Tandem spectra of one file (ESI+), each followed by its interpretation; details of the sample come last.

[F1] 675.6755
strong (>30%): 338.3410 [C22H44NO+] 675.6733 [C44H87N2O2+ (precursor)]
medium (5-30%): 321.3147 [C22H41O+] 303.3029 [C22H39+]
What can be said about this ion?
The ion is C44H87N2O2+. Class: Fatty Acyls. It comes off at 268 s.

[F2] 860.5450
strong (>30%): 385.2729 361.2738 [C23H37O3+] 860.5413 [C48H79NO10P+ (precursor)] 843.5138 [C48H76O10P+ (loss of NH3)]
medium (5-30%): 825.4843 671.4963
weak (<5%): 807.5107 269.2258 203.1810 671.5270
What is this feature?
Best ion formula, uncertain: C48H79NO10P+. It comes off at 269 s.

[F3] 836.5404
strong (>30%): 337.2726 [C21H37O3+] 385.2728 836.5363 [C46H79NO10P+ (precursor)] 819.5108
medium (5-30%): 801.5000 361.2734 [C23H37O3+]
weak (<5%): 647.4994 783.4901
Identity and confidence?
Ion C46H79NO10P+, likely [M+NH4]+ of C46H75O10P; structure open. Class: Glycerophospholipids. It comes off at 272 s.

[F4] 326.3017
strong (>30%): 326.3060 [C20H40NO2+ (precursor)] 263.2381 [C18H31O+ (loss of C2H9NO)] 309.2793 [C20H37O2+ (loss of NH3)] 245.2258 [C18H29+ (loss of C2H11NO2)]
medium (5-30%): 88.1129 161.1319 [C12H17+] 133.1008 [C10H13+] 175.1492 [C13H19+] 109.1019 [C8H13+] 149.1337 81.0714 95.0870 83.0853 [C6H11+] 147.1150
What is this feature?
The ion is C20H40NO2+. Class: Fatty Acyls. It comes off at 273 s.

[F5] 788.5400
strong (>30%): 337.2731 [C21H37O3+]
medium (5-30%): 771.5129 [C42H76O10P+ (loss of NH3)] 788.5384 [C42H79NO10P+ (precursor)] 753.5013 339.2888 [C21H39O3+] 335.2570 [C21H35O3+]
Annotation?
Ion C42H79NO10P+, likely [M+NH4]+ of C42H75O10P; structure open. Class: Glycerophospholipids. It comes off at 279 s.

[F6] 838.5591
strong (>30%): 838.5488 337.2729 [C21H37O3+] 387.2897 [C25H39O3+] 821.5297 [C46H78O10P+ (loss of NH3)]
medium (5-30%): 803.5081 184.0736 [C5H15NO4P+]
weak (<5%): 820.5406 649.5116 780.5258 779.4891 [C43H72O10P+ (loss of C3H9N)] 655.4779 336.2121 386.2797 803.5412
What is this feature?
The ion is C46H81NO10P+. Class: Glycerophospholipids. It comes off at 280 s.

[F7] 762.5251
strong (>30%): 573.4844 [C37H65O4+] 762.5209 [C40H77NO10P+ (precursor)]
medium (5-30%): 745.5076
weak (<5%): 184.0744
Which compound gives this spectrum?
Lipid: PG 34:3 (C40H73O10P, [M+NH4]+). Only the total of carbons and double bonds is known. It comes off at 290 s.

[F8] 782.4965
strong (>30%): 597.4825 782.4969 [C42H73NO10P+ (precursor)]
medium (5-30%): 313.2720 [C19H37O3+] 184.0727
weak (<5%): 641.5117 [C41H69O5+] 764.5266
What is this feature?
Level 3: PS 36:5 | C42H72NO10P | [M+H]+. Only the total of carbons and double bonds is known. It comes off at 290 s.

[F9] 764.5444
strong (>30%): 764.5380 [C40H79NO10P+ (precursor)] 339.2893 [C21H39O3+] 311.2574 [C19H35O3+] 747.5129 [C40H76O10P+ (loss of NH3)]
medium (5-30%): 313.2723 [C19H37O3+] 337.2729 [C21H37O3+] 623.5001 [C34H72O7P+] 575.4943 729.5027 [C40H74O9P+ (loss of H2O + NH3)] 184.0735 [C5H15NO4P+]
What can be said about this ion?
Best ion formula, uncertain: C40H79NO10P+. It comes off at 293 s.

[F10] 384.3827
strong (>30%): 367.3549 [C24H47O2+ (loss of NH3)] 384.3835 [C24H50NO2+ (precursor)]
medium (5-30%): 349.3449 [C24H45O+ (loss of H2O + NH3)] 227.1964 283.2659 181.1605 167.1428 [C11H19O+] 185.1530 [C11H21O2+] 199.1696 [C12H23O2+] 241.2174 [C15H29O2+] 255.1258 269.2481 [C17H33O2+] 255.2352 297.2788 [C19H37O2+ (loss of C5H13N)]
Identity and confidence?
The ion is C24H50NO2+. Class: Fatty Acyls. It comes off at 293 s.

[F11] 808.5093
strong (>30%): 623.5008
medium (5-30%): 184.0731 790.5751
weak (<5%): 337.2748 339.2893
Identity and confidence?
Fragments are those of a phosphatidylserine. Mass fits PS 38:6, C44H74NO10P, as [M+H]+. Sum composition; the individual chains are not resolved. It comes off at 298 s.

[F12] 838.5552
strong (>30%): 339.2878 [C21H39O3+] 385.2709 [C18H42O6P+] 838.5574 [C46H81NO10P+ (precursor)]
medium (5-30%): 821.5266 803.5183 [C46H76O9P+ (loss of H2O + NH3)] 785.5111 [C46H74O8P+ (loss of 2 H2O + NH3)]
weak (<5%): 649.5017
What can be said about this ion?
Best ion formula, uncertain: C46H81NO10P+. It comes off at 300 s.

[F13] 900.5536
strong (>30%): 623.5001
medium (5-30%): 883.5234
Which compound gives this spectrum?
Fragments are those of a phosphatidylinositol. Mass fits PI 38:6, C47H79O13P, as [M+NH4]+. It comes off at 303 s.

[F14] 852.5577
strong (>30%): 575.5006 [C37H67O4+]
medium (5-30%): 852.5538 [C43H83NO13P+ (precursor)] 835.5237
What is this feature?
Ion C43H83NO13P+, likely [M+NH4]+ of C43H79O13P; structure open. Class: Glycerophospholipids. It comes off at 305 s.

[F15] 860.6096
strong (>30%): 860.6035 [C46H86NO13+ (precursor)] 842.5943 [C46H84NO12+ (loss of H2O)] 518.4902 [C34H64NO2+] 680.5392 262.2531 [C18H32N+]
medium (5-30%): 600.5048 500.4806 [C34H62NO+] 698.5533 [C40H76NO8+] 536.5001 802.5308 [C42H76NO13+ (loss of C4H10)]
weak (<5%): 488.4856 280.2637
Best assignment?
The ion is C46H86NO13+. Class: Sphingolipids. It comes off at 305 s.

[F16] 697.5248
strong (>30%): 697.5222 [C37H75N2NaO6P+ (precursor)] 638.4497 [C34H66NNaO6P+ (loss of C3H9N)]
medium (5-30%): 514.4577 [C32H61NNaO2+]
Best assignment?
Lipid SM 32:1;O2 (C37H75N2O6P, [M+Na]+); chains and positions are not fixed. It comes off at 309 s.

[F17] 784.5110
strong (>30%): 599.5001 [C39H67O4+] 784.5082 [C42H75NO10P+ (precursor)]
medium (5-30%): 313.2734 [C19H37O3+]
Best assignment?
The ion is C42H75NO10P+. Class: Glycerophospholipids. It comes off at 310 s.

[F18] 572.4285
strong (>30%): 227.1655 [C13H23O3+] 385.2726 [C25H37O3+] 555.4030 [C35H55O5+ (loss of NH3)] 537.3923 [C35H53O4+ (loss of H2O + NH3)]
medium (5-30%): 121.0990 555.4208 159.1143 311.2373 [C22H31O+] 414.2849 313.2815 537.3497 269.2352 252.9789 97.0630
Which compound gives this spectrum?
Lipid: DG 10:1_22:6 (C35H54O5, [M+NH4]+). Chain lengths come from the fragments; sn-positions and double-bond positions are open. It comes off at 311 s.

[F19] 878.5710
strong (>30%): 601.5179 [C39H69O4+]
medium (5-30%): 878.5712 [C45H85NO13P+ (precursor)] 861.5452 [C45H82O13P+ (loss of NH3)]
What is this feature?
Ion C45H85NO13P+, likely [M+NH4]+ of C45H81O13P; structure open. Class: Glycerophospholipids. It comes off at 315 s.

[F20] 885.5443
strong (>30%): 625.5132 885.5513 [C47H82O13P+ (precursor)]
medium (5-30%): 339.2869
weak (<5%): 601.5098 627.5319 [C41H71O4+] 798.5494 868.5896
What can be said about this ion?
Ion C47H82O13P+, likely [M+H]+ of C47H81O13P; structure open. Class: Glycerophospholipids. It comes off at 315 s.

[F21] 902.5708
strong (>30%): 625.5177
medium (5-30%): 902.5704 [C47H85NO13P+ (precursor)] 885.5468 [C47H82O13P+ (loss of NH3)] 339.2891 [C21H39O3+]
What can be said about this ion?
Ion C47H85NO13P+, likely [M+NH4]+ of C47H81O13P; structure open. Class: Glycerophospholipids. It comes off at 316 s.

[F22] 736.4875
strong (>30%): 595.4661 736.4879 [C41H71NO8P+ (precursor)]
medium (5-30%): 678.5024 184.0724 [C5H15NO4P+] 311.2567 [C19H35O3+]
What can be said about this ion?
The ion is C41H71NO8P+. Class: Glycerophospholipids. It comes off at 317 s.

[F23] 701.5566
strong (>30%): 701.5551 [C39H78N2O6P+ (precursor)] 184.0733 [C5H15NO4P+]
medium (5-30%): 683.5458 [C39H76N2O5P+ (loss of H2O)] 125.0003 [C2H6O4P+] 699.3197 184.9623
weak (<5%): 184.8565 86.0983 185.1679
Identity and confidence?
sphingomyelin; SM 34:2;O2; C39H77N2O6P; [M+H]+. It comes off at 319 s.

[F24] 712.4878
strong (>30%): 571.4702 [C37H63O4+] 653.4658
medium (5-30%): 529.4787
weak (<5%): 528.4718 652.4644 311.2594
Identity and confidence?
PE 34:4, C39H70NO8P, [M+H]+; phosphatidylethanolamine by its class-specific fragments. It comes off at 330 s.

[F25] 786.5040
strong (>30%): 645.4865 786.5072 [C45H73NO8P+ (precursor)]
medium (5-30%): 601.5174 [C39H69O4+]
Best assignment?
[M+H]+ of PE 40:9, C45H72NO8P (rule-based lipid annotation). Only the total of carbons and double bonds is known. It comes off at 330 s.

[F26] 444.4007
strong (>30%): 427.3778 [C26H51O4+ (loss of NH3)] 185.1174 [C10H17O3+]
medium (5-30%): 444.4001 [C26H54NO4+ (precursor)] 315.2539 [C18H35O4+] 297.2449 203.1312 139.1125 [C9H15O+] 315.1816 427.3104 121.1012 [C9H13+] 427.2914 409.4079
weak (<5%): 121.0619 427.3300
Best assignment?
Ion C26H54NO4+, likely [M+NH4]+ of C26H50O4; structure open. Class: Fatty Acyls. It comes off at 331 s.
Chance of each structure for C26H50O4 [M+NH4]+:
  Dioctyl sebacate, CCCCCCCCOC(=O)CCCCCCCCC(=O)OCCCCCCCC: 30%
  bis (2ethylhexyl) sebacate, CCCCC(CC)COC(=O)CCCCCCCCC(=O)OCC(CC)CCCC: 9%
  bis(6-methylheptyl) decanedioate, CC(C)CCCCCOC(=O)CCCCCCCCC(=O)OCCCCCC(C)C: 7%
  not listed: 54%

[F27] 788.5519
strong (>30%): 788.5533 [C46H79NO7P+ (precursor)] 730.5346
medium (5-30%): 184.0732 [C5H15NO4P+] 647.5002
weak (<5%): 603.5258
Which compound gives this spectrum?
[M+H]+ of PC O-38:8, C46H78NO7P (rule-based lipid annotation). It comes off at 335 s.

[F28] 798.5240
strong (>30%): 613.5170 [C40H69O4+] 625.5169
medium (5-30%): 391.2838 [C24H39O4+] 599.5039 [C39H67O4+] 184.0746 327.2893 [C20H39O3+] 149.0240 [C8H5O3+]
weak (<5%): 339.2881 [C21H39O3+] 781.5520 781.5251
Annotation?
Level 3: PS 37:4 | C43H76NO10P | [M+H]+. Only the total of carbons and double bonds is known. It comes off at 335 s.

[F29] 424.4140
strong (>30%): 407.3898 [C27H51O2+ (loss of NH3)]
medium (5-30%): 424.4138 [C27H54NO2+ (precursor)] 239.1499 389.3726
weak (<5%): 281.2459 [C18H33O2+] 267.2309 [C17H31O2+] 133.0876 407.3400 71.0874 221.1797 109.1017 89.0604 113.0596 169.1224
What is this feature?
Ion C27H54NO2+, likely [M+NH4]+ of C27H50O2; structure open. It comes off at 336 s.
Chance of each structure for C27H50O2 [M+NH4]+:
  CCCCCCCCCCCCCCCCCCCCCCC1=CC(C)OC1=O (in silico): 12%
  CCCCCCCCCCCCCCCCCCCCCCC1C=C(C)C(=O)O1 (in silico): 4%
  not listed: 84%

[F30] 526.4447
strong (>30%): 491.4066 [C31H55O4+ (loss of H2O + NH3)] 337.2732 [C21H37O3+] 229.1793 [C13H25O3+] 526.4427 [C31H60NO5+ (precursor)]
medium (5-30%): 311.2587 [C19H35O3+] 509.4326 309.2408 [C19H33O3+]
weak (<5%): 283.2235 100.1152 257.2173 257.2052 509.4816 155.1410 81.0720
Best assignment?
diacylglycerol; DG 10:0_18:2; C31H56O5; [M+NH4]+. Double-bond positions are not determined. It comes off at 339 s.

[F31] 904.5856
strong (>30%): 627.5311 [C41H71O4+]
medium (5-30%): 904.5867 [C47H87NO13P+ (precursor)] 887.5609 [C47H84O13P+ (loss of NH3)] 341.3040 [C21H41O3+]
Best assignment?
Ion C47H87NO13P+, likely [M+NH4]+ of C47H83O13P; structure open. Class: Glycerophospholipids. It comes off at 341 s.

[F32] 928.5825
strong (>30%): 651.5331
medium (5-30%): 870.5895 911.5626 [C49H84O13P+ (loss of NH3)] 830.5754
weak (<5%): 623.5079 844.5364
What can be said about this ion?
The ion is C49H87NO13P+. Class: Glycerophospholipids. It comes off at 344 s.

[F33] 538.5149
strong (>30%): 520.5048 264.2687 [C18H34N+]
medium (5-30%): 538.5186 [C34H68NO3+ (precursor)] 282.2772 502.4991 [C34H64NO+ (loss of 2 H2O)] 252.2676 [C17H34N+]
weak (<5%): 503.3980
Identity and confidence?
Lipid: Cer 18:1;O2/16:0 (C34H67NO3, [M+H]+). It comes off at 344 s.

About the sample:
Organism: Mus musculus
Study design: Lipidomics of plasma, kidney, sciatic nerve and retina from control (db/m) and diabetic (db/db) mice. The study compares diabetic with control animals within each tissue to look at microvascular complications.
This injection: enos background: +/+; health: diabetic; material: kidney; genotype: db/db
Study: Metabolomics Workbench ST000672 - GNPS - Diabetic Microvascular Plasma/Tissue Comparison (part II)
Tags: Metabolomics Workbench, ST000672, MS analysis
